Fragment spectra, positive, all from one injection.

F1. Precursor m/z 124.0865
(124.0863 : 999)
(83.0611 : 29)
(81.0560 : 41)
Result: Composition C6H10N3+; not identified further. Eluted at 7.8 min.

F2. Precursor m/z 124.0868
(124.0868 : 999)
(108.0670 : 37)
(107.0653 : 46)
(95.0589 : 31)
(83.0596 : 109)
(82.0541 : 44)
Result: Composition C6H10N3+; not identified further. Eluted at 7.8 min.

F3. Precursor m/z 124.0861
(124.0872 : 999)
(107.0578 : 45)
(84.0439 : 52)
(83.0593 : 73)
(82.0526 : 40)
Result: Composition C6H10N3+; not identified further. Eluted at 7.9 min.

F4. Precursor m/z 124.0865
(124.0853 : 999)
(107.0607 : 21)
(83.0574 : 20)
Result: Composition C6H10N3+; not identified further. Eluted at 8.0 min.

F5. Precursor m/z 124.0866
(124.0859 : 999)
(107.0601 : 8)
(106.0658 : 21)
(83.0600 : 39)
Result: Composition C6H10N3+; not identified further. Eluted at 8.3 min.

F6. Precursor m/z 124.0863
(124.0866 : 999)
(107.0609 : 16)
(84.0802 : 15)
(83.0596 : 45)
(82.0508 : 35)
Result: Composition C6H10N3+; not identified further. Eluted at 8.4 min.

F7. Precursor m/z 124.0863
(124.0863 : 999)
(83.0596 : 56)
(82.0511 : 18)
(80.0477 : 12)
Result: Composition C6H10N3+; not identified further. Eluted at 8.4 min.

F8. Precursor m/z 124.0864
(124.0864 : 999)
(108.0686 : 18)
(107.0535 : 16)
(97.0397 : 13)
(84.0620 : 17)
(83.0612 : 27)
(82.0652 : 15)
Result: Composition C6H10N3+; not identified further. Eluted at 8.9 min.

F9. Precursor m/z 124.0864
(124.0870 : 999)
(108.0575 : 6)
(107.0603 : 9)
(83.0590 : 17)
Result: Composition C6H10N3+; not identified further. Eluted at 9.0 min.

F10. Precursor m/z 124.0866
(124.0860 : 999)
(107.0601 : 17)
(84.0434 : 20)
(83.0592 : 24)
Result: Composition C6H10N3+; not identified further. Likely class: Diazines. Eluted at 9.2 min.

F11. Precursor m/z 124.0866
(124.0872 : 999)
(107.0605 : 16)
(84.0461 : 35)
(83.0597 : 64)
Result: Composition C6H10N3+; not identified further. Likely class: Diazines. Eluted at 9.2 min.

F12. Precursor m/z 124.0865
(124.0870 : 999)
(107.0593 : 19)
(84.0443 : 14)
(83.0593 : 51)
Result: Composition C6H10N3+; not identified further. Likely class: Diazines. Eluted at 9.3 min.

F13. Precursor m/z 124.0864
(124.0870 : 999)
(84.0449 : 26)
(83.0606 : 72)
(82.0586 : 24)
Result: Composition C6H10N3+; not identified further. Eluted at 9.6 min.

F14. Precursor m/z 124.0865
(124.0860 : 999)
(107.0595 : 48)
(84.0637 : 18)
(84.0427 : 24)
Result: C6H10N3+; most likely C6H9N3 as [M+H]+. No structure assigned. Eluted at 9.7 min.
Ranked candidates for C6H9N3 [M+H]+: benzene-1,3,5-triamine, Nc1cc(N)cc(N)c1 0.30 | benzene-1,2,4-triamine, Nc1ccc(N)c(N)c1 0.11 | 2-[(3-amino-2-methylprop-2-enylidene)amino]acetonitrile, CC(C=NCC#N)=CN 0.05 | other 0.54

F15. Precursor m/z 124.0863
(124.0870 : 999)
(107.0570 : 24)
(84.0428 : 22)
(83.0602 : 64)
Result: Composition C6H10N3+; not identified further. Likely class: Diazines. Eluted at 9.7 min.

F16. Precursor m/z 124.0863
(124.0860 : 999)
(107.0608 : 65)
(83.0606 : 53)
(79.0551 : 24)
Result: Composition C6H10N3+; not identified further. Eluted at 9.7 min.

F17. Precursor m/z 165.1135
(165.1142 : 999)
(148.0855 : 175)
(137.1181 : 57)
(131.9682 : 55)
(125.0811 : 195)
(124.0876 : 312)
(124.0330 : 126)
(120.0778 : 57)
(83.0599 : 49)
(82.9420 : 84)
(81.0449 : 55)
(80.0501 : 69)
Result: Composition C8H13N4+; not identified further. Eluted at 10.0 min.

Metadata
Source given for the study: Homo sapiens
MS platform: maXis
Material: culture supernatant
Setting: anaerobic
Strain: Propionibacterium acnes HL110PA4
Method: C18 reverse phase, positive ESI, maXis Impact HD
Medium: brain heart infusion broth
Extract: SPE, 100% methanol elution
Dataset: HMP cultures full set
Repository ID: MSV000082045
